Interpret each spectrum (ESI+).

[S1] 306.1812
Large: [59.0496 [C3H7O+] 191.0819 [C10H11N2O2+] 289.1548 [C16H21N2O3+ (NH3 lost)] 306.1818 [C16H24N3O3+ (precursor)]]
Small: [70.0654 [C4H8N+] 71.0494 [C4H7O+] 81.0337 [C5H5O+] 86.0965 [C5H12N+] 99.0441 [C5H7O2+] 138.0917 [C8H12NO+] 149.0710 [C8H9N2O+] 160.0757 [C10H10NO+] 164.0706 [C9H10NO2+] 167.0816 [C8H11N2O2+] 180.1021 [C10H14NO2+] 229.0860 232.1209 [C13H16N2O2+•] 243.1596 261.1233 [C14H17N2O3+ (C2H7N lost)] 261.1598 [C15H21N2O2+ (CH3NO lost)] 288.1225 289.0712]
ID: Tentative composition C16H24N3O3+. Confidence 0.80. Elutes at 162 s.

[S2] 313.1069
Large: [95.0856 [C7H11+] 241.0859 [C15H13O3+ (C3H4O2 lost)] 253.0860 [C16H13O3+ (C2H4O2 lost)] 269.0808 [C16H13O4+ (C2H4O lost)] 277.0858 [C18H13O3+ (2 H2O lost)] 295.0965 [C18H15O4+ (H2O lost)] 296.1006]
Small: [55.0547 [C4H7+] 93.0699 [C7H9+] 99.0441 [C5H7O2+] 109.0649 [C7H9O+] 121.0285 [C7H5O2+] 121.1013 125.0600 [C7H9O2+] 126.0917 133.1016 [C10H13+] 149.0599 [C9H9O2+] 155.1067 211.0757 [C14H11O2+] 261.1489 270.0841 278.0895]
ID: Ion formula C18H17O5+; adduct and structure open. Confidence 0.99. Elutes at 182 s.

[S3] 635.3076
Large: [89.0598 180.1022 [C10H14NO2+] 343.1289 [C18H19N2O5+] 510.2247 [C27H32N3O7+]]
Small: [55.0547 [C4H7+] 70.0656 [C4H8N+] 81.0338 [C5H5O+] 83.0856 [C6H11+] 87.0442 [C4H7O2+] 108.0809 [C7H10N+] 116.0709 126.0916 [C7H12NO+] 133.0862 168.1024 178.0871 [C10H12NO2+] 283.1080 [C16H15N2O3+] 284.1149 344.1320 344.1732 359.1239 [C18H19N2O6+] 511.2278 635.3087 [C34H43N4O8+ (precursor)]]
ID: C34H43N4O8+; most likely C34H42N4O8 as [M+H]+. No structure assigned. Likely class: Tetrapyrroles and derivatives. Confidence 0.95. Elutes at 201 s.

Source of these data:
Species: Homo sapiens
Acquired on: Q Exactive
Study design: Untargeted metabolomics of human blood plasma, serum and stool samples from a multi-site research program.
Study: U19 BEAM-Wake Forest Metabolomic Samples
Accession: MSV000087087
